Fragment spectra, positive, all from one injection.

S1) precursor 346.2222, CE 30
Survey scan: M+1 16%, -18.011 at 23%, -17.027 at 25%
97.0642 76 C6H9O+
101.0594 73 C5H9O2+
101.8728 65
113.0595 100 C6H9O2+
Annotation: The ion is C17H32NO6+. Estimated probability 0.93. Retention 127 s.

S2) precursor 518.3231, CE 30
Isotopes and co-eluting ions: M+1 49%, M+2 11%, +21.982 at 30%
88.1121 15 C5H14N+
104.1065 58 C5H14NO+
184.0733 100 C5H15NO4P+
224.8911 10
255.7824 9
313.0800 10
500.3147 14
518.3269 15 C26H49NO7P+ precursor
Annotation: Lipid: LPC 18:3 (C26H48NO7P, [M+H]+). Retention 127 s.

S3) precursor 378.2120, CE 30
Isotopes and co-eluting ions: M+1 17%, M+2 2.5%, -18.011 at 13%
55.0541 26 C4H7+
57.0334 59 C3H5O+
59.0490 28 C3H7O+
59.0603 12
60.0808 11
67.0542 16 C5H7+
69.0334 12 C4H5O+
69.0697 17 C5H9+
71.0490 36 C4H7O+
73.0647 20 C4H9O+
74.0964 19
83.0490 16 C5H7O+
83.0853 11 C6H11+
85.0646 31 C5H9O+
87.0438 17 C4H7O2+
88.1119 19
93.0700 13 C7H9+
95.0852 21 C7H11+
97.0645 84 C6H9O+
99.0438 100 C5H7O2+
99.0804 10 C6H11O+
100.1117 37
101.0594 41 C5H9O2+
109.0642 12 C7H9O+
109.1007 20 C8H13+
111.0803 31 C7H11O+
113.0594 50 C6H9O2+
115.0750 40 C6H11O2+
121.1011 11 C9H13+
123.0800 42 C8H11O+
125.0594 13 C7H9O2+
131.0699 27 C6H11O3+
137.0954 14 C9H13O+
141.0908 34 C8H13O2+
142.0986 28
378.2137 12 C17H32NO8+ precursor
Annotation: The ion is C17H32NO8+. Estimated probability 0.91. Retention 129 s.

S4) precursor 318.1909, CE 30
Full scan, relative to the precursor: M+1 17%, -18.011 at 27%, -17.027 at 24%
95.0490 30 C6H7O+
97.0644 65 C6H9O+
99.0438 100 C5H7O2+
113.0597 37 C6H9O2+
115.0752 42 C6H11O2+
123.0805 38 C8H11O+
125.9653 26
129.1079 27
157.0860 54 C8H13O3+
190.0212 25
Annotation: Tentative composition C15H28NO6+. Estimated probability 0.87. Retention 129 s.

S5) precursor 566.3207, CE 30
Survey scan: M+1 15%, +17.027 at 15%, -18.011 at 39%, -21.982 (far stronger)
86.0963 15 C5H12N+
104.1069 53 C5H14NO+
146.9816 32 C2H5NaO4P+
184.0732 100
270.2804 13
288.2882 10 C17H38NO2+
422.7618 7
474.2143 7
507.2470 67 C25H41NaO7P+ (C3H9N lost)
Annotation: The ion is C28H50NNaO7P+. Estimated probability 0.98. Retention 130 s.

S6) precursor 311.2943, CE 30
109.1013 100 C8H13+
121.1012 40 C9H13+
123.1167 57 C9H15+
123.9916 41
151.1470 38 C11H19+
230.9454 38
Annotation: The ion is C20H39O2+. Estimated probability 0.95. Retention 130 s.
Candidates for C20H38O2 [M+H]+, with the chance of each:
CC(CCO)CCC1(C)C(C)CCC2(C)C1CCCC2(C)O, p=10%
none of these, p=90%

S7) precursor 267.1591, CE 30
98.9840 67
103.9128 53
109.1010 84 C8H13+
123.0804 100 C8H11O+
169.0855 84 C9H13O3+ (C6H10O lost)
222.8232 45
Annotation: The ion is C15H23O4+. Estimated probability 0.94. Retention 134 s.

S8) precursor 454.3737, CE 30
57.0698 78 C4H9+
59.0606 44
64.9779 44
71.0855 76 C5H11+
83.0855 71 C6H11+
85.1009 78 C6H13+
88.1120 58
89.0601 85 C4H9O2+
133.0857 100 C6H13O3+
239.1498 43
361.2877 42
Annotation: The ion is C23H52NO7+. Class: Organooxygen compounds. Estimated probability 0.99. Retention 134 s.

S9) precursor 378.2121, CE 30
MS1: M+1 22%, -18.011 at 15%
55.0541 33 C4H7+
57.0335 48 C3H5O+
64.0492 32
71.0490 45 C4H7O+
73.0649 33 C4H9O+
97.0645 92 C6H9O+
99.0439 100 C5H7O2+
101.0594 46 C5H9O2+
113.0599 39 C6H9O2+
115.0751 63 C6H11O2+
141.0911 41 C8H13O2+
370.9929 33
Annotation: C17H32NO8+; most likely C17H28O8 as [M+NH4]+. No structure assigned. Estimated probability 0.87. Retention 135 s.
Candidates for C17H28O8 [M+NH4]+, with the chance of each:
C(OCC(COCC1CO1)(COCC1CO1)COCC1CO1)C1CO1, p=28%
CCC(=O)OCC(COC(=O)CC)(COC(=O)CC)COC(=O)CC, p=5%
none of these, p=67%

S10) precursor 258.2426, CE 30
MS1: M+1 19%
62.0601 100 C2H8NO+
113.0594 14 C6H9O2+
123.1501 9
187.9033 10
241.2165 20 C15H29O2+ (NH3 lost)
258.2430 26 C15H32NO2+ precursor
Annotation: Lipid: NAE 13:0 (C15H31NO2, [M+H]+). Retention 135 s.

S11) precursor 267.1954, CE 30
69.0699 88 C5H9+
73.9775 62
109.1014 82 C8H13+
114.0026 68
123.0807 100 C8H11O+
Annotation: The ion is C16H27O3+. Estimated probability 0.90. Retention 136 s.
Candidates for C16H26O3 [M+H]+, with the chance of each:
methyl 2-[3-ethyl-5-(2-methylhexyl)furan-2-yl]acetate, CCCCC(C)Cc1cc(CC)c(CC(=O)OC)o1, p=26%
ethyl (6E)-7,11-dimethyl-3-oxododeca-6,10-dienoate, CCOC(=O)CC(=O)CCC=C(C)CCC=C(C)C, p=5%
CCC1(CC)OCC(CC=C2CCCCCC2=O)O1, p=5%
none of these, p=64%

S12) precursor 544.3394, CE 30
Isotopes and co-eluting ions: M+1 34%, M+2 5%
86.0962 6 C5H12N+
104.1068 44 C5H14NO+
184.0732 100 C5H15NO4P+
526.3284 5 C28H49NO6P+ (H2O lost)
544.3392 12 C28H51NO7P+ precursor
Annotation: Fragments are those of a lysophosphatidylcholine. Mass fits LPC 20:4, C28H50NO7P, as [M+H]+. Retention 136 s.

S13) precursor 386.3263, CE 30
60.0808 17 C3H10N+
85.0282 100 C4H5O2+
88.1121 34 C5H14N+
275.1974 13
284.1112 14
327.2533 20 C19H35O4+ (C3H9N lost)
331.1280 21
386.3250 90 C22H44NO4+ precursor
Annotation: The ion is C22H44NO4+. Estimated probability 1.00. Retention 137 s.

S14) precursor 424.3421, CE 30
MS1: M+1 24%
52.0733 6
60.0807 18 C3H10N+
83.0853 8 C6H11+
85.0282 99 C4H5O2+
133.0857 7
139.8838 7
144.1021 8 C7H14NO2+
396.1633 7
424.3416 100 C25H46NO4+ precursor
Annotation: The ion is C25H46NO4+. Class: Fatty Acyls. Estimated probability 1.00. Retention 137 s.

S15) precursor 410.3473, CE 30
57.0698 85 C4H9+
71.0854 92 C5H11+
83.0856 58 C6H11+
85.1011 100 C6H13+
89.0597 92
108.8952 39
133.0853 56
Annotation: C21H48NO6+; most likely C21H44O6 as [M+NH4]+. No structure assigned. Class: Organooxygen compounds. Estimated probability 0.96. Retention 137 s.
Candidates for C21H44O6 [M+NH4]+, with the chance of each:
CCCCCCCCCCOCC(C)OCCOCCOCCOCCO (in silico), p=9%
CCCCCCCCCCOCCCOCCOCCOCCOCCO (in silico), p=5%
none of these, p=86%

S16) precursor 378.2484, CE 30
57.0333 74 C3H5O+
59.0607 42
71.0491 59 C4H7O+
95.0854 41 C7H11+
97.0646 100 C6H9O+
99.0439 98 C5H7O2+
101.0597 36 C5H9O2+
111.0811 33 C7H11O+
113.0600 68 C6H9O2+
115.0758 43 C6H11O2+
131.0694 31 C6H11O3+
144.1738 41
197.9208 33
342.3507 38
Annotation: The ion is C18H36NO7+. Estimated probability 0.99. Retention 139 s.

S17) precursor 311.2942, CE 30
53.0136 50
69.0703 65 C5H9+
109.1014 99 C8H13+
111.1174 70 C8H15+
123.1163 100 C9H15+
217.2145 52
225.0777 56
226.2199 52
286.7298 64
Annotation: The ion is C20H39O2+. Estimated probability 0.96. Retention 139 s.
Candidates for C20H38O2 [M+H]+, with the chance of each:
CC(CCO)CCC1(C)C(C)CCC2(C)C1CCCC2(C)O, p=16%
CCC(C)(O)CCC1C(C)CC(O)C2C(C)(C)CCCC12C, p=5%
2-[(9Z,12Z)-octadeca-9,12-dienoxy]ethanol, CCCCCC=CCC=CCCCCCCCCOCCO, p=4%
none of these, p=75%

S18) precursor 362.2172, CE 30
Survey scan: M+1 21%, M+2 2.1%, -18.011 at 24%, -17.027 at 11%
55.0543 30 C4H7+
97.0647 91 C6H9O+
99.0440 100 C5H7O2+
101.0598 36 C5H9O2+
102.8586 28
104.9921 35
113.0593 68 C6H9O2+
157.0866 30 C8H13O3+
291.9813 28
Annotation: The ion is C17H32NO7+. Estimated probability 0.97. Retention 140 s.
Candidates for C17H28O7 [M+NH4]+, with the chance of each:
[6-oxo-6-(2-prop-2-enoyloxyethoxy)hexyl] 6-hydroxyhexanoate, C=CC(=O)OCCOC(=O)CCCCCOC(=O)CCCCCO, p=11%
C=CC(=O)OCCCOC(C1COC(C)(C)O1)C1COC(C)(C)O1, p=4%
none of these, p=85%

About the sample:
Organism or sample type: Caenorhabditis elegans
Instrument: Thermo Orbitrap ID-X Tribrid
Method: positive mode lipidomics, C18
Time: day 1 adult
Medium: NGM plates with OP50, 51 mM NaCl
Material: whole worms (day 1 adults)
Genotype: wild type
Run details: sample source: C.Elegans tissue
Title: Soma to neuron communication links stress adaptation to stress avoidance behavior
